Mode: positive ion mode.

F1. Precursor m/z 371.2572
**> 30 %** 353.247 [C24H33O2+]	371.257 [C24H35O3+ precursor]
**10–30 %** 81.070 [C6H9+]	93.070 [C7H9+]	95.085 [C7H11+]	105.070 [C8H9+]	145.101 [C11H13+]	157.101 [C12H13+]	159.117 [C12H15+]	335.237 [C24H31O+]
Result: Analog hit: 9-acetyl-17-hydroxy-10,14-dimethyl-20-oxahexacyclo[11.9.0.0<2,10>.0<4,9>.0<14, 19>.0<19,21>]docosane | CC(=O)C12CCCCC1CC1C3CC4OC45CC(O)CCC5(C)C3CCC12C | [M+H-H2O]+ | delta +1.9793 | +O -CH2. That gives C24H35O3+. Treat the relationship as a lead only. RT = 5.2 min

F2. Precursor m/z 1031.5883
**> 30 %** 126.022 [C2H8NO3S+]	462.266 [C26H40NO4S+]	480.277
**10–30 %** 159.117 [C12H15+]	337.252	498.287
**≤ 10 %** 105.070 [C8H9+]	145.101 [C11H13+]	147.117 [C11H15+]	161.132 [C12H17+]
Result: The ion is C52H91N2O14S2+. Estimated probability 1.00. RT = 5.2 min.
Chance of each structure for C26H45NO7S [2M+H]+: taurohyocholic acid, CC(CCC(=O)NCCS(=O)(=O)O)C1CCC2C3C(O)C(O)C4CC(O)CCC4(C)C3CCC12C (0.30) | something else (0.70)

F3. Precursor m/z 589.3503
**> 30 %** 126.022 [C2H8NO3S+]	500.282 [C29H42NO4S+]	518.291	536.302 [C29H46NO6S+]
**10–30 %** 95.085 [C7H11+]	105.070 [C8H9+]	157.101 [C12H13+]	159.116 [C12H15+]	236.058 [C8H14NO5S+]	319.240 [C16H35N2O2S+]
Result: C29H53N2O8S+; most likely C29H49NO8S as [M+NH4]+. No structure assigned. Estimated probability 0.95. RT = 5.4 min

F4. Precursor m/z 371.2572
**> 30 %** 353.246 [C24H33O2+]	371.257 [C24H35O3+ precursor]
**10–30 %** 81.070 [C6H9+]	93.070 [C7H9+]	95.085 [C7H11+]	157.101 [C12H13+]	159.117 [C12H15+]	197.132 [C15H17+]	211.148 [C16H19+]	335.236 [C24H31O+]
Result: The ion is C24H35O3+. May be an in-source fragment. Estimated probability 1.00. RT = 5.3 min

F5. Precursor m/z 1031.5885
**> 30 %** 126.022 [C2H8NO3S+]	462.266 [C26H40NO4S+]	480.277
**10–30 %** 147.117 [C11H15+]	159.117 [C12H15+]	337.252	498.287
**≤ 10 %** 105.070 [C8H9+]	133.101 [C10H13+]	161.132 [C12H17+]
Result: The ion is C52H91N2O14S2+. Estimated probability 1.00. RT = 5.3 min.
Chance of each structure for C26H45NO7S [2M+H]+: taurohyocholic acid, CC(CCC(=O)NCCS(=O)(=O)O)C1CCC2C3C(O)C(O)C4CC(O)CCC4(C)C3CCC12C (0.30) | something else (0.70)

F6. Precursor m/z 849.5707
**> 30 %** 353.247 [C24H33O2+]	371.257 [C24H35O3+]
**10–30 %** 95.085 [C7H11+]	211.148 [C16H19+]	252.187 [C19H24+•]	253.194 [C19H25+]	255.174 [C18H23O+]	270.197 [C19H26O+•]	335.236 [C24H31O+]	389.267 [C24H37O4+]
Result: The ion is C48H81O12+. Likely class: Steroids and steroid derivatives. Estimated probability 1.00. RT = 5.3 min.
Chance of each structure for C24H40O6 [2M+H]+: CC(CCC(=O)O)C1CCC2C3C(O)C(O)C4CC(O)CCC4(C)C3CC(O)C12C (0.30) | 1beta-Hydroxycholic acid, CC(CCC(=O)O)C1CCC2C3C(O)CC4CC(O)CC(O)C4(C)C3CC(O)C12C (0.07) | 2b-Hydroxycholate, CC(CCC(=O)O)C1CCC2C3C(O)CC4CC(O)C(O)CC4(C)C3CC(O)C12C (0.06) | CC(CCC(=O)O)C1CCC2C3C(O)CC4(O)CC(O)CCC4(C)C3CC(O)C12C (0.04) | something else (0.53)

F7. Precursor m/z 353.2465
**> 30 %** 353.247 [C24H33O2+ precursor]
**10–30 %** 129.070 [C10H9+]	155.085 [C12H11+]	169.101 [C13H13+]	211.148 [C16H19+]	271.169 [C18H23O2+]	335.236 [C24H31O+]
**≤ 10 %** 143.085 [C11H11+]	252.187 [C19H24+•]	253.158 [C18H21O+]
Result: The ion is C24H33O2+. May be an in-source fragment. Estimated probability 0.94. RT = 5.3 min

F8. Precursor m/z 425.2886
**> 30 %** 255.210	353.246 [C24H33O2+]	371.257 [C24H35O3+]	389.268 [C24H37O4+]
**10–30 %** 81.070 [C6H9+]	107.085 [C8H11+]	145.101 [C11H13+]	147.117 [C11H15+]	159.117 [C12H15+]	273.221 [C19H29O+]
Result: The ion is C24H41O6+. Estimated probability 1.00. RT = 5.4 min

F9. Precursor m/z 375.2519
**> 30 %** 321.221 [C23H29O+]	339.231 [C23H31O2+]	357.242 [C23H33O3+]
**10–30 %** 107.085 [C8H11+]	159.117 [C12H15+]	169.100 [C13H13+]	171.117 [C13H15+]	211.148 [C16H19+]	257.153 [C17H21O2+]	293.226 [C22H29+]
Result: The ion is C23H35O4+. Likely class: Steroids and steroid derivatives. Estimated probability 1.00. RT = 5.4 min

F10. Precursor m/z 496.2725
**> 30 %** 126.022 [C2H8NO3S+]
**10–30 %** 81.070 [C6H9+]	93.070 [C7H9+]	105.070 [C8H9+]	157.101 [C12H13+]	335.236 [C24H31O+]	353.247 [C24H33O2+]	460.249	478.260 [C26H40NO5S+]	496.268 [C26H42NO6S+ precursor]
Result: The ion is C26H42NO6S+. Estimated probability 1.00. RT = 5.2 min

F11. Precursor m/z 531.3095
**> 30 %** 126.022 [C2H8NO3S+]	478.260 [C26H40NO5S+]	496.272 [C26H42NO6S+]
**10–30 %** 95.086 [C7H11+]	159.117 [C12H15+]	335.236	353.247	460.246
**≤ 10 %** 105.070 [C8H9+]	147.117 [C11H15+]
Result: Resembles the [M+NH4]+ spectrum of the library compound (CC(CCC(=O)O)C1CCC2C3C(O)CC4CC(NCCS(=O)(=O)O)CCC4(C)C3CCC12C, m/z 517.3306); the precursor differs by +O -H2. So [M+NH4]+ of C26H43NO7S. Likely change: CH2 oxidized to a carbonyl. The link is tentative. RT = 5.3 min

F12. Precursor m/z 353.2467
**> 30 %** 353.247 [C24H33O2+ precursor]
**10–30 %** 105.070 [C8H9+]	145.101 [C11H13+]	157.101 [C12H13+]	159.117 [C12H15+]	335.236 [C24H31O+]
**≤ 10 %** 95.085 [C7H11+]	107.085 [C8H11+]	143.086 [C11H11+]	253.195 [C19H25+]
Result: The ion is C24H33O2+. Estimated probability 0.99. RT = 5.4 min

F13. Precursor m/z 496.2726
**> 30 %** 126.022 [C2H8NO3S+]
**10–30 %** 124.043 [C3H10NO2S+]	335.236 [C24H31O+]	353.247 [C24H33O2+]	460.249	478.255	496.271 [C26H42NO6S+ precursor]
**≤ 10 %** 81.070 [C6H9+]	93.070 [C7H9+]	159.117 [C12H15+]
Result: The ion is C26H42NO6S+. Estimated probability 1.00. RT = 5.4 min

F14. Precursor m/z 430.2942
**> 30 %** 76.039 [C2H6NO2+]	81.070 [C6H9+]	119.085 [C9H11+]	147.117 [C11H15+]	159.116 [C12H15+]	161.132 [C12H17+]	337.252 [C24H33O+]	412.284 [C26H38NO3+]	430.294 [C26H40NO4+ precursor]
**10–30 %** 319.241 [C24H31+]
Result: The ion is C26H40NO4+. Estimated probability 1.00. RT = 5.2 min

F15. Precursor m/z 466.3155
**> 30 %** 76.039 [C2H6NO2+]	337.252 [C24H33O+]	412.284 [C26H38NO3+]	430.294 [C26H40NO4+]
**10–30 %** 119.085 [C9H11+]	133.101 [C10H13+]	145.101 [C11H13+]	161.132 [C12H17+]	323.237	448.251
Result: C26H43NO6, [M+H]+: glycocholic acid or an isomer (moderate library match). CC(CCC(O)=NCC(=O)O)C1CCC2C3C(O)CC4CC(O)CCC4(C)C3CC(O)C12C The isomer glycohyocholic acid (CC(CCC(=O)NCC(=O)O)C1CCC2C3C(O)C(O)C4CC(O)CCC4(C)C3CCC12C) fits about as well. RT = 5.2 min

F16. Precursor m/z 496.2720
**> 30 %** 126.022 [C2H8NO3S+]
**10–30 %** 335.236 [C24H31O+]	353.247 [C24H33O2+]	460.249	478.259	496.272 [C26H42NO6S+ precursor]
**≤ 10 %** 81.070 [C6H9+]	95.085 [C7H11+]	105.070 [C8H9+]	159.117 [C12H15+]
Result: The ion is C26H42NO6S+. Estimated probability 1.00. RT = 5.3 min

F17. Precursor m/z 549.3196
**> 30 %** 105.070 [C8H9+]	126.022 [C2H8NO3S+]	159.117 [C12H15+]	335.237	337.253 [C24H33O+]	355.262 [C24H35O2+]	460.251 [C26H38NO4S+]	478.261 [C26H40NO5S+]	496.273 [C26H42NO6S+]	513.285
Result: Level 3: related to the [M+NH4]+ ion of a known compound, CC(CCC(=O)O)C1CCC2C3C(O)CC4CC(NCCS(=O)(=O)O)CCC4(C)C3CC(O)C12C, with +O (+15.9949 Da). That gives C26H45NO8S ([M+NH4]+). Treat the relationship as a lead only. RT = 5.2 min

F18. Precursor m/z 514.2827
**> 30 %** 126.022 [C2H8NO3S+]	496.271 [C26H42NO6S+]
**10–30 %** 93.070	95.085 [C7H11+]	124.043	335.236 [C24H31O+]	353.247 [C24H33O2+]	371.257 [C24H35O3+]	460.245	478.258
Result: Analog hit: taurohyocholic acid | CC(CCC(=O)NCCS(=O)(=O)O)C1CCC2C3C(O)C(O)C4CC(O)CCC4(C)C3CCC12C | [M+H-H2O]+ | delta +15.9949 | +O. That gives C26H44NO7S+. Most simply an extra oxygen (hydroxylated or oxidized form), position undetermined. The link is tentative. RT = 5.3 min

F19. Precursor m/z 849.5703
**> 30 %** 353.247 [C24H33O2+]	371.257 [C24H35O3+]	389.268 [C24H37O4+]	407.278 [C24H39O5+]
**10–30 %** 95.085 [C7H11+]	107.085 [C8H11+]	145.101 [C11H13+]	147.117 [C11H15+]	159.117 [C12H15+]	255.210 [C19H27+]
Result: The ion is C48H81O12+. Estimated probability 0.96. RT = 5.4 min

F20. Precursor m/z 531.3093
**> 30 %** 126.022 [C2H8NO3S+]	478.262 [C26H40NO5S+]	496.272 [C26H42NO6S+]
**10–30 %** 95.085 [C7H11+]	159.117 [C12H15+]	335.236	353.247	460.250 [C26H38NO4S+]
**≤ 10 %** 108.011 [C2H6NO2S+]	157.102
Result: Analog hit: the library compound | CC(CCC(=O)O)C1CCC2C3C(O)CC4CC(NCCS(=O)(=O)O)CCC4(C)C3CCC12C | [M+NH4]+ | delta +13.9793 | +O -H2. Ion C26H47N2O7S+, neutral C26H43NO7S. Most simply CH2 oxidized to a carbonyl, position undetermined. The formula is firmer than the structure. RT = 5.4 min

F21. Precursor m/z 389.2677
**> 30 %** 95.085 [C7H11+]	159.117 [C12H15+]	353.247 [C24H33O2+]	371.257 [C24H35O3+]	389.268 [C24H37O4+ precursor]
**10–30 %** 105.070 [C8H9+]	107.085 [C8H11+]	145.101 [C11H13+]	157.101 [C12H13+]	335.236 [C24H31O+]
Result: The ion is C24H37O4+. Estimated probability 1.00. RT = 5.4 min

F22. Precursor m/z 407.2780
**> 30 %** 81.070 [C6H9+]	95.085 [C7H11+]	105.070 [C8H9+]	107.085 [C8H11+]	133.101 [C10H13+]	159.117 [C12H15+]	201.164 [C15H21+]	353.247 [C24H33O2+]	371.257 [C24H35O3+]	389.267 [C24H37O4+]
Result: Level 3: related to the [M+H-H2O]+ ion of Deoxycholic acid, CC(CCC(=O)O)C1CCC2C3CCC4CC(O)CCC4(C)C3CC(O)C12C, with +O2 (+31.9898 Da). That gives C24H39O5+. Most simply two more oxygens, position undetermined. Treat the relationship as a lead only. RT = 5.2 min

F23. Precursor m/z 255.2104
**> 30 %** 255.210 [C19H27+ precursor]
**10–30 %** 105.070 [C8H9+]	145.101 [C11H13+]	147.117 [C11H15+]	159.117 [C12H15+]	173.132 [C13H17+]
**≤ 10 %** 81.070 [C6H9+]	93.070 [C7H9+]	95.085 [C7H11+]	119.085 [C9H11+]
Result: The ion is C19H27+. May be an in-source fragment. Estimated probability 1.00. RT = 5.4 min

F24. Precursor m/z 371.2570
**> 30 %** 95.085 [C7H11+]	211.148 [C16H19+]	253.195 [C19H25+]	270.197 [C19H26O+•]	353.247 [C24H33O2+]	371.257 [C24H35O3+ precursor]
**10–30 %** 145.101 [C11H13+]	252.187 [C19H24+•]	255.174 [C18H23O+]	335.237 [C24H31O+]
Result: The ion is C24H35O3+. Likely class: Steroids and steroid derivatives. May be an in-source fragment. Estimated probability 0.99. RT = 5.3 min

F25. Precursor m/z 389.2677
**> 30 %** 95.085 [C7H11+]	353.247 [C24H33O2+]	371.257 [C24H35O3+]
**10–30 %** 81.070 [C6H9+]	105.070 [C8H9+]	157.101 [C12H13+]	211.148 [C16H19+]	252.187 [C19H24+•]	335.236 [C24H31O+]	389.267 [C24H37O4+ precursor]
Result: The ion is C24H37O4+. Likely class: Steroids and steroid derivatives. May be an in-source fragment. Estimated probability 1.00. RT = 5.3 min

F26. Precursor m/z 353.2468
**> 30 %** 353.246 [C24H33O2+ precursor]
**10–30 %** 95.086 [C7H11+]	119.086 [C9H11+]	131.085 [C10H11+]	143.085 [C11H11+]	145.101 [C11H13+]	157.101 [C12H13+]	159.117 [C12H15+]	237.164 [C18H21+]	335.236 [C24H31O+]
Result: The ion is C24H33O2+. May be an in-source fragment. Estimated probability 0.99. RT = 5.4 min

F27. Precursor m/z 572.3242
**> 30 %** 126.022 [C2H8NO3S+]	159.117 [C12H15+]	319.241	411.288 [C27H39O3+]	500.282 [C29H42NO4S+]	518.293 [C29H44NO5S+]	536.303 [C29H46NO6S+]
**10–30 %** 185.132 [C14H17+]	236.058 [C8H14NO5S+]	365.282 [C26H37O+]
Result: Best ion formula, uncertain: C29H50NO8S+. Estimated probability 0.69. RT = 5.4 min

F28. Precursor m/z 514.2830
**> 30 %** 126.022 [C2H8NO3S+]	335.236 [C24H31O+]	478.261 [C26H40NO5S+]
**10–30 %** 81.070 [C6H9+]	95.085 [C7H11+]	157.101 [C12H13+]	159.117 [C12H15+]	353.246 [C24H33O2+]	460.250 [C26H38NO4S+]	496.271 [C26H42NO6S+]
Result: The ion is C26H44NO7S+. Estimated probability 1.00. RT = 5.2 min

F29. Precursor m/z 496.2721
**> 30 %** 126.022 [C2H8NO3S+]
**10–30 %** 95.085 [C7H11+]	105.070 [C8H9+]	119.085 [C9H11+]	145.101 [C11H13+]	159.117 [C12H15+]	335.236 [C24H31O+]	353.247 [C24H33O2+]	460.246	478.258
Result: The ion is C26H42NO6S+. Estimated probability 1.00. RT = 5.3 min

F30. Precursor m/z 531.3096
**> 30 %** 126.022 [C2H8NO3S+]	478.261 [C26H40NO5S+]	496.272 [C26H42NO6S+]
**10–30 %** 95.085 [C7H11+]	159.117 [C12H15+]	335.236	353.247	460.251 [C26H38NO4S+]
**≤ 10 %** 81.070 [C6H9+]	105.070 [C8H9+]
Result: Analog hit: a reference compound | CC(CCC(=O)O)C1CCC2C3C(O)CC4CC(NCCS(=O)(=O)O)CCC4(C)C3CCC12C | [M+NH4]+ | delta +13.9793 | +O -H2. That gives C26H43NO7S ([M+NH4]+). Probably CH2 oxidized to a carbonyl; the site is not known. The scaffold is a hypothesis. RT = 5.2 min

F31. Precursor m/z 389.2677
**> 30 %** 81.070 [C6H9+]	93.070 [C7H9+]	95.085 [C7H11+]	105.070 [C8H9+]	107.085 [C8H11+]	119.085 [C9H11+]	133.101 [C10H13+]	159.117 [C12H15+]	353.247 [C24H33O2+]	371.257 [C24H35O3+]
Result: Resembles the [M+H-H2O]+ spectrum of cholic acid (CC(CCC(=O)O)C1CCC2C3C(O)CC4CC(O)CCC4(C)C3CC(O)C12C, m/z 391.2843); the precursor differs by -H2. Ion formula C24H37O4+. The link is tentative. RT = 5.2 min

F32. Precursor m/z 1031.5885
**> 30 %** 126.022 [C2H8NO3S+]	480.277
**10–30 %** 159.117 [C12H15+]	337.252	462.267 [C26H40NO4S+]
**≤ 10 %** 95.085 [C7H11+]	105.070 [C8H9+]	107.085 [C8H11+]	147.117 [C11H15+]	161.132 [C12H17+]
Result: The ion is C52H91N2O14S2+. Estimated probability 1.00. RT = 5.3 min.
Chance of each structure for C26H45NO7S [2M+H]+: taurohyocholic acid, CC(CCC(=O)NCCS(=O)(=O)O)C1CCC2C3C(O)C(O)C4CC(O)CCC4(C)C3CCC12C (0.30) | something else (0.70)

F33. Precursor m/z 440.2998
**> 30 %** 369.242 [C24H33O3+]	387.252 [C24H35O4+]
**10–30 %** 299.201	351.231 [C24H31O2+]
**≤ 10 %** 95.085 [C7H11+]	105.070 [C8H9+]	145.101 [C11H13+]	157.101 [C12H13+]	333.221	440.300 [C24H42NO6+ precursor]
Result: Level 3: related to the [M+NH4]+ ion of 3-Dehydrocholic acid, CC(CCC(=O)O)C1CCC2C3C(O)CC4CC(=O)CCC4(C)C3CC(O)C12C, with +O (+15.9949 Da). Formula C24H38O6, [M+NH4]+. The scaffold is a hypothesis. RT = 5.2 min

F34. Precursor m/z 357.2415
**> 30 %** 339.231 [C23H31O2+]	357.241 [C23H33O3+ precursor]
**10–30 %** 169.101 [C13H13+]	171.117 [C13H15+]	185.132 [C14H17+]	197.132 [C15H17+]	257.153	279.210	293.225 [C22H29+]	321.221 [C23H29O+]
Result: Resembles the [M+H-H2O]+ spectrum of Gitoxigenin (CC12CCC(O)CC1CCC1C2CCC2(C)C(C3=CC(=O)OC3)C(O)CC12O, m/z 373.2373); the precursor differs by -O. That gives C23H33O3+. The formula is firmer than the structure. RT = 5.4 min

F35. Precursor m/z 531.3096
**> 30 %** 126.022 [C2H8NO3S+]	478.260 [C26H40NO5S+]	496.272 [C26H42NO6S+]
**10–30 %** 95.086 [C7H11+]	335.236	353.246	460.249
**≤ 10 %** 105.070 [C8H9+]	145.100 [C11H13+]	159.117 [C12H15+]
Result: Level 3: related to the [M+NH4]+ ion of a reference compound, CC(CCC(=O)O)C1CCC2C3C(O)CC4CC(NCCS(=O)(=O)O)CCC4(C)C3CCC12C, with +O -H2 (+13.9793 Da). Ion C26H47N2O7S+, neutral C26H43NO7S. Reads as CH2 oxidized to a carbonyl. The link is tentative. RT = 5.4 min

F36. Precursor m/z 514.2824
**> 30 %** 124.043 [C3H10NO2S+]	126.022 [C2H8NO3S+]
**10–30 %** 95.085 [C7H11+]	159.117 [C12H15+]	335.236 [C24H31O+]	337.252 [C24H33O+]	353.247 [C24H33O2+]	478.259	478.302	496.268
Result: The ion is C26H44NO7S+. Estimated probability 0.96. RT = 5.4 min.
Chance of each structure for C26H43NO7S [M+H]+: CC(CCC(=O)NCCS(=O)(=O)O)C1CCC2C3C(O)C(=O)C4CC(O)CCC4(C)C3CCC12C (in silico) (0.05) | CC(CCC(=O)NCCS(=O)(=O)O)C1CCC2C3C(O)CC4CC(=O)CCC4(C)C3CC(O)C12C (0.05) | something else (0.90)

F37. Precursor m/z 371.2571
**> 30 %** 353.247 [C24H33O2+]	371.257 [C24H35O3+ precursor]
**10–30 %** 81.070 [C6H9+]	93.070 [C7H9+]	95.085 [C7H11+]	107.085 [C8H11+]	145.101 [C11H13+]	157.101 [C12H13+]	159.117 [C12H15+]	335.236 [C24H31O+]
Result: The ion is C24H35O3+. Likely class: Steroids and steroid derivatives. May be an in-source fragment. Estimated probability 1.00. RT = 5.4 min

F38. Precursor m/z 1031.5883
**> 30 %** 126.022 [C2H8NO3S+]	462.266 [C26H40NO4S+]	480.277
**10–30 %** 159.117 [C12H15+]	337.252
**≤ 10 %** 95.085 [C7H11+]	105.070 [C8H9+]	147.117 [C11H15+]	161.132 [C12H17+]	498.287
Result: The ion is C52H91N2O14S2+. Estimated probability 1.00. RT = 5.4 min.
Chance of each structure for C26H45NO7S [2M+H]+: taurohyocholic acid, CC(CCC(=O)NCCS(=O)(=O)O)C1CCC2C3C(O)C(O)C4CC(O)CCC4(C)C3CCC12C (0.30) | something else (0.70)

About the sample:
Sample origin: Mus musculus
Acquired on: Q Exactive
Extract: 70% methanol
Material: gallbladder
Dataset: BAAT knockout mouse metabolome
